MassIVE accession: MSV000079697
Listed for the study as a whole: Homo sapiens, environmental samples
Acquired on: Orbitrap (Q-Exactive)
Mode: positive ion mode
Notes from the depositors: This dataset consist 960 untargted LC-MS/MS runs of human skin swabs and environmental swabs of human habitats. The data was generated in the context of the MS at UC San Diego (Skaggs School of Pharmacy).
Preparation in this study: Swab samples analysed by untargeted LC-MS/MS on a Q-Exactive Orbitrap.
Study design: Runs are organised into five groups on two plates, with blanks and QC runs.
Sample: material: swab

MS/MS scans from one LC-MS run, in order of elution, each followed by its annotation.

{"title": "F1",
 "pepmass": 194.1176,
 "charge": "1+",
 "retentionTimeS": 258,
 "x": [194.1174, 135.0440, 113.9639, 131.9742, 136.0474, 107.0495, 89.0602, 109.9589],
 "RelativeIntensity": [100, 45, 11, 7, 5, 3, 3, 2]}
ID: The ion is C11H16NO2+. Estimated probability 0.99.
Peaks:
107.0495 = C7H7O+ (loss of C4H9NO)
135.0440 = C8H7O2+ (loss of C3H9N)
194.1174 = C11H16NO2+ (precursor)

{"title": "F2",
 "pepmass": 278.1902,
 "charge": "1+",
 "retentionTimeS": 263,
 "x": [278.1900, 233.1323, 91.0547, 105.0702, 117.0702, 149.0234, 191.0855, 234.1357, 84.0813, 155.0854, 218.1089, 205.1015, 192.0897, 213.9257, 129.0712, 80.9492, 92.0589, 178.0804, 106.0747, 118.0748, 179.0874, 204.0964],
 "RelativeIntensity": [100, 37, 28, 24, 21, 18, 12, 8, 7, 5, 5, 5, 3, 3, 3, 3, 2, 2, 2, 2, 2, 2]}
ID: The ion is C20H24N+. Estimated probability 1.00.
Peaks:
84.0813 = C5H10N+
91.0547 = C7H7+
105.0702 = C8H9+
117.0702 = C9H9+
129.0712 = C10H9+
155.0854 = C12H11+
191.0855 = C15H11+ (loss of C5H13N)
205.1015 = C16H13+ (loss of C4H11N)
218.1089 = C17H14+•
233.1323 = C18H17+ (loss of C2H7N)
278.1900 = C20H24N+ (precursor)

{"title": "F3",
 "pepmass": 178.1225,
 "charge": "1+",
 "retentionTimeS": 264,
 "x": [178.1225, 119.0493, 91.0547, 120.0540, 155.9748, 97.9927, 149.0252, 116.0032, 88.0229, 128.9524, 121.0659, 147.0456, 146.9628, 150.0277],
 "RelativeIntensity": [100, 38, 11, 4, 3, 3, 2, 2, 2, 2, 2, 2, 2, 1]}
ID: The ion is C11H16NO+. Estimated probability 1.00.
Peaks:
91.0547 = C7H7+ (loss of C4H9NO)
119.0493 = C8H7O+ (loss of C3H9N)
121.0659 = C8H9O+ (loss of C3H7N)
178.1225 = C11H16NO+ (precursor)

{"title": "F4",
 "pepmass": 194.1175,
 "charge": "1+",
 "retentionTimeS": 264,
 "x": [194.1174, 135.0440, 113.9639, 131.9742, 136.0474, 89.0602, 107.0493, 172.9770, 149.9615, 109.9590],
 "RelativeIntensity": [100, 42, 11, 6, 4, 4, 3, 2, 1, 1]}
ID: The ion is C11H16NO2+. Estimated probability 0.99.
Peaks:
107.0493 = C7H7O+ (loss of C4H9NO)
135.0440 = C8H7O2+ (loss of C3H9N)
194.1174 = C11H16NO2+ (precursor)

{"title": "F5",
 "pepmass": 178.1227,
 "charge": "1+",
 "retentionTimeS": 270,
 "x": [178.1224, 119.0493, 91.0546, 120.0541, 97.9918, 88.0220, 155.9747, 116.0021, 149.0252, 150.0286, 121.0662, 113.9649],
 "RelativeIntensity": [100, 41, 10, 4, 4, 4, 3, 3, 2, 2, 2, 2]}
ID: The ion is C11H16NO+. Estimated probability 1.00.
Peaks:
91.0546 = C7H7+ (loss of C4H9NO)
119.0493 = C8H7O+ (loss of C3H9N)
121.0662 = C8H9O+ (loss of C3H7N)
178.1224 = C11H16NO+ (precursor)

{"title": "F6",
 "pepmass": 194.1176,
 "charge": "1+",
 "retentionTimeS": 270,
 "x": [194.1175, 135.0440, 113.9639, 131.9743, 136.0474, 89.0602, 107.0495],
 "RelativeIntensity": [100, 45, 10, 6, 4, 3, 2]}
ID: The ion is C11H16NO2+. Estimated probability 0.99.
Peaks:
107.0495 = C7H7O+ (loss of C4H9NO)
135.0440 = C8H7O2+ (loss of C3H9N)
194.1175 = C11H16NO2+ (precursor)

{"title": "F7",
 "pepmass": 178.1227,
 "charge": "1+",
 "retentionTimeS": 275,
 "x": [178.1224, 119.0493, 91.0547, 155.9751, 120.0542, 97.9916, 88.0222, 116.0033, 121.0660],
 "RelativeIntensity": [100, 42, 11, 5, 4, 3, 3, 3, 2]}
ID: The ion is C11H16NO+. Estimated probability 0.99.
Peaks:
91.0547 = C7H7+ (loss of C4H9NO)
119.0493 = C8H7O+ (loss of C3H9N)
121.0660 = C8H9O+ (loss of C3H7N)
178.1224 = C11H16NO+ (precursor)

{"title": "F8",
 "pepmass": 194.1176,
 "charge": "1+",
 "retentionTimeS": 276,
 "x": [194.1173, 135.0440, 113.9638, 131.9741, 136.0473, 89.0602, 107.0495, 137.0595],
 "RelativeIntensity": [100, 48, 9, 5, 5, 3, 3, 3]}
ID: The ion is C11H16NO2+. Estimated probability 0.99.
Peaks:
107.0495 = C7H7O+ (loss of C4H9NO)
135.0440 = C8H7O2+ (loss of C3H9N)
137.0595 = C8H9O2+ (loss of C3H7N)
194.1173 = C11H16NO2+ (precursor)

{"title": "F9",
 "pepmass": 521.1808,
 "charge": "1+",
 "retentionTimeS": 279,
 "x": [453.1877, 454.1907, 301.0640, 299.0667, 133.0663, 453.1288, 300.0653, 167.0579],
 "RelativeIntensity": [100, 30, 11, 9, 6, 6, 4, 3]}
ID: No confident match or formula.

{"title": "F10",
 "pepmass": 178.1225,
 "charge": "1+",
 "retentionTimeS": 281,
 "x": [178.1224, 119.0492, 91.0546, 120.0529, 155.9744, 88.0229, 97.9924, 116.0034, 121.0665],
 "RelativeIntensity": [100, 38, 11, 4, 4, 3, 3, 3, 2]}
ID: The ion is C11H16NO+. Estimated probability 1.00.
Peaks:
91.0546 = C7H7+ (loss of C4H9NO)
119.0492 = C8H7O+ (loss of C3H9N)
178.1224 = C11H16NO+ (precursor)

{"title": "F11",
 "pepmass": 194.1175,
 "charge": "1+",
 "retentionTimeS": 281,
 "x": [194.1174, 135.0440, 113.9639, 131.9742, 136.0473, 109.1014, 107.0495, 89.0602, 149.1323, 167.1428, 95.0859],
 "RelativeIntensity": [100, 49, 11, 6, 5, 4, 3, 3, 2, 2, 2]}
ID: The ion is C11H16NO2+. Estimated probability 0.99.
Peaks:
107.0495 = C7H7O+ (loss of C4H9NO)
109.1014 = C8H13+ (loss of C3H3NO2)
135.0440 = C8H7O2+ (loss of C3H9N)
194.1174 = C11H16NO2+ (precursor)

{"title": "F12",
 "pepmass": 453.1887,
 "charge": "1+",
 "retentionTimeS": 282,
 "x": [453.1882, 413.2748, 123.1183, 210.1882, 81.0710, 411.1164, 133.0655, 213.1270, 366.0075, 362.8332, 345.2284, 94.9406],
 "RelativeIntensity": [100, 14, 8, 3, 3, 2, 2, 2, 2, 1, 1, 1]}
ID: Unassigned.

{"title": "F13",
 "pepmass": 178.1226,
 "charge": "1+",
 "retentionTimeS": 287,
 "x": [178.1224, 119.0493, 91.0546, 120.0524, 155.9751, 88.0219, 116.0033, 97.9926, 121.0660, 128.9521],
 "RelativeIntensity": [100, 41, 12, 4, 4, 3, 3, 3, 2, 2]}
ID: The ion is C11H16NO+. Estimated probability 1.00.
Peaks:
91.0546 = C7H7+ (loss of C4H9NO)
119.0493 = C8H7O+ (loss of C3H9N)
121.0660 = C8H9O+ (loss of C3H7N)
178.1224 = C11H16NO+ (precursor)

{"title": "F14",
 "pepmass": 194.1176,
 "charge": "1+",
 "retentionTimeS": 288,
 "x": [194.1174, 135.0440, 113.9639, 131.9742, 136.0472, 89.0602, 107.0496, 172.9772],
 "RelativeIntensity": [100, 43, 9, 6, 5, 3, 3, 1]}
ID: The ion is C11H16NO2+. Estimated probability 0.99.
Peaks:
107.0496 = C7H7O+ (loss of C4H9NO)
135.0440 = C8H7O2+ (loss of C3H9N)
194.1174 = C11H16NO2+ (precursor)

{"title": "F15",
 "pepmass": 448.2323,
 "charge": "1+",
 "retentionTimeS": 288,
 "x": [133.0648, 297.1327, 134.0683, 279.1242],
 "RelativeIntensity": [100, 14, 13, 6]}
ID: C24H34NO7+; most likely C24H30O7 as [M+NH4]+. No structure assigned. Estimated probability 0.91.
Peaks:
133.0648 = C9H9O+
279.1242 = C15H19O5+

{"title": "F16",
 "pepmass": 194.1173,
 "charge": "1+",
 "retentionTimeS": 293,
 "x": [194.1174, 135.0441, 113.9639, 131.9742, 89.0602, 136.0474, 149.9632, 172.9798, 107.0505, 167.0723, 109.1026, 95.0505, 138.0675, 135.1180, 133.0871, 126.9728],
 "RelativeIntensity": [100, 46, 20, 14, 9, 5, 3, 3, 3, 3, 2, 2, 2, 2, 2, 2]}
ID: The ion is C11H16NO2+. Estimated probability 0.99.
Peaks:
135.0441 = C8H7O2+ (loss of C3H9N)
135.1180 = C10H15+ (loss of CHNO2)
194.1174 = C11H16NO2+ (precursor)

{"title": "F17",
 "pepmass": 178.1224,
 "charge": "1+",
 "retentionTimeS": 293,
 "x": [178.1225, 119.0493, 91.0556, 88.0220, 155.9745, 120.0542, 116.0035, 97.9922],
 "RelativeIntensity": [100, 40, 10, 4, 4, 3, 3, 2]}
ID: The ion is C11H16NO+. Estimated probability 1.00.
Peaks:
119.0493 = C8H7O+ (loss of C3H9N)
178.1225 = C11H16NO+ (precursor)

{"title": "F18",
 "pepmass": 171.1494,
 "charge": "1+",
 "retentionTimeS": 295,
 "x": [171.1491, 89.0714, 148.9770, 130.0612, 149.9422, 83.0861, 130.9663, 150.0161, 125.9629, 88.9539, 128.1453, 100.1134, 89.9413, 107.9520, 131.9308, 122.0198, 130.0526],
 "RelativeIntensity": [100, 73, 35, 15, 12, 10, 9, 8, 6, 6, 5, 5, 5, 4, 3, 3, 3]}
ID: C9H19N2O+; most likely C9H18N2O as [M+H]+. No structure assigned. Estimated probability 0.93.
Peaks:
83.0861 = C6H11+ (loss of C3H8N2O)
89.0714 = C3H9N2O+ (loss of C6H10)
171.1491 = C9H19N2O+ (precursor)
Possible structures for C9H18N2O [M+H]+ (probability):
1-Cyclohexyl-3-ethylurea, CCNC(=O)NC1CCCCC1 (13%)
not listed (87%)

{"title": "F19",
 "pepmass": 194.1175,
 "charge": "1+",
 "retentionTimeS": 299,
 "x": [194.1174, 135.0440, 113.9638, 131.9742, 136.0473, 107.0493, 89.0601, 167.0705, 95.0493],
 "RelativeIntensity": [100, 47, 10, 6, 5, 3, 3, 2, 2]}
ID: The ion is C11H16NO2+. Estimated probability 0.99.
Peaks:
107.0493 = C7H7O+ (loss of C4H9NO)
135.0440 = C8H7O2+ (loss of C3H9N)
194.1174 = C11H16NO2+ (precursor)

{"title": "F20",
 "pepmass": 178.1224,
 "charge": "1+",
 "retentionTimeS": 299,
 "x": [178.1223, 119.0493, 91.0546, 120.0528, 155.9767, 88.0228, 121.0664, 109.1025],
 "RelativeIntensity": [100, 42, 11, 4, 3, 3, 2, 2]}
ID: The ion is C11H16NO+. Estimated probability 1.00.
Peaks:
91.0546 = C7H7+ (loss of C4H9NO)
119.0493 = C8H7O+ (loss of C3H9N)
178.1223 = C11H16NO+ (precursor)

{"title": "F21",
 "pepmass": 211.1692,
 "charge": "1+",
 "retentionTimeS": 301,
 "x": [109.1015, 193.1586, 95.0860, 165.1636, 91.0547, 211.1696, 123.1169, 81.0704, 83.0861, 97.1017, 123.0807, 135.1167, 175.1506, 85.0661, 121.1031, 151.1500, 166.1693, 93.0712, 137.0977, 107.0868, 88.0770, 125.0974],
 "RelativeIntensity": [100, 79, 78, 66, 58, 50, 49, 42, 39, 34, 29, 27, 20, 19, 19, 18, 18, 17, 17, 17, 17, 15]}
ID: The ion is C13H23O2+. Estimated probability 1.00.
Peaks:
81.0704 = C6H9+
83.0861 = C6H11+
91.0547 = C7H7+
95.0860 = C7H11+
97.1017 = C7H13+
107.0868 = C8H11+
109.1015 = C8H13+
123.0807 = C8H11O+ (loss of C5H12O)
123.1169 = C9H15+ (loss of C4H8O2)
125.0974 = C8H13O+ (loss of C5H10O)
135.1167 = C10H15+ (loss of C3H8O2)
165.1636 = C12H21+ (loss of CH2O2)
193.1586 = C13H21O+ (loss of H2O)
211.1696 = C13H23O2+ (precursor)

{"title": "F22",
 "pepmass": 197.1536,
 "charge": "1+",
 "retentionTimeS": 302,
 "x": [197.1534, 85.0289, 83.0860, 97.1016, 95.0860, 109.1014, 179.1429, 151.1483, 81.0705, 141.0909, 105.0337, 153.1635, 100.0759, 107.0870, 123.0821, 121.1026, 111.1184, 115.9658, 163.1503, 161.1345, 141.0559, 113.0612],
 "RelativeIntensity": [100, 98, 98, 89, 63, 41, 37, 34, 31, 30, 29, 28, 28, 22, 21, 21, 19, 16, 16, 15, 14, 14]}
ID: The ion is C12H21O2+. Estimated probability 0.98.
Peaks:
81.0705 = C6H9+
83.0860 = C6H11+
85.0289 = C4H5O2+
95.0860 = C7H11+
97.1016 = C7H13+
109.1014 = C8H13+ (loss of C4H8O2)
141.0909 = C8H13O2+ (loss of C4H8)
151.1483 = C11H19+ (loss of CH2O2)
153.1635 = C11H21+ (loss of CO2)
179.1429 = C12H19O+ (loss of H2O)
197.1534 = C12H21O2+ (precursor)

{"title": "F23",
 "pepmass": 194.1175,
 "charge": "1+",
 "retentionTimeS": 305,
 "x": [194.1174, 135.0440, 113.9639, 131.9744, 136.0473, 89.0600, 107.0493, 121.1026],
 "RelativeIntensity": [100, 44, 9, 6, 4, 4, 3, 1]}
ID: The ion is C11H16NO2+. Estimated probability 0.99.
Peaks:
107.0493 = C7H7O+ (loss of C4H9NO)
135.0440 = C8H7O2+ (loss of C3H9N)
194.1174 = C11H16NO2+ (precursor)

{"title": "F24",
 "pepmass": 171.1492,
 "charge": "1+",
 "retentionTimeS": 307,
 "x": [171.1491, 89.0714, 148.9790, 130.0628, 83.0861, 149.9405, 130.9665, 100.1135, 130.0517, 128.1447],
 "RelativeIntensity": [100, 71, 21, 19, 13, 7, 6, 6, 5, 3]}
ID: C9H19N2O+; most likely C9H18N2O as [M+H]+. No structure assigned. Estimated probability 0.93.
Peaks:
83.0861 = C6H11+ (loss of C3H8N2O)
89.0714 = C3H9N2O+ (loss of C6H10)
128.1447 = C8H18N+ (loss of HNCO)
171.1491 = C9H19N2O+ (precursor)
Possible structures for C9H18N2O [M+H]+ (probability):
1-Cyclohexyl-3-ethylurea, CCNC(=O)NC1CCCCC1 (13%)
not listed (87%)

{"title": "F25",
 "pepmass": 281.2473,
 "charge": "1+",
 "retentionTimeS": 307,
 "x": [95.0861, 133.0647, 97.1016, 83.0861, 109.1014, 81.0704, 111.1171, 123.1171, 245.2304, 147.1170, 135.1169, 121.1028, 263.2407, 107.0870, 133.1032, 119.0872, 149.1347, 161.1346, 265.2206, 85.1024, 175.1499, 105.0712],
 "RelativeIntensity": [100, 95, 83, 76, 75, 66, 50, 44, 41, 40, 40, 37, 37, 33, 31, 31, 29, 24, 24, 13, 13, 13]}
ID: The ion is C18H33O2+. Estimated probability 1.00.
Peaks:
81.0704 = C6H9+
83.0861 = C6H11+
85.1024 = C6H13+
95.0861 = C7H11+
97.1016 = C7H13+
105.0712 = C8H9+
109.1014 = C8H13+
111.1171 = C8H15+
123.1171 = C9H15+
135.1169 = C10H15+
147.1170 = C11H15+
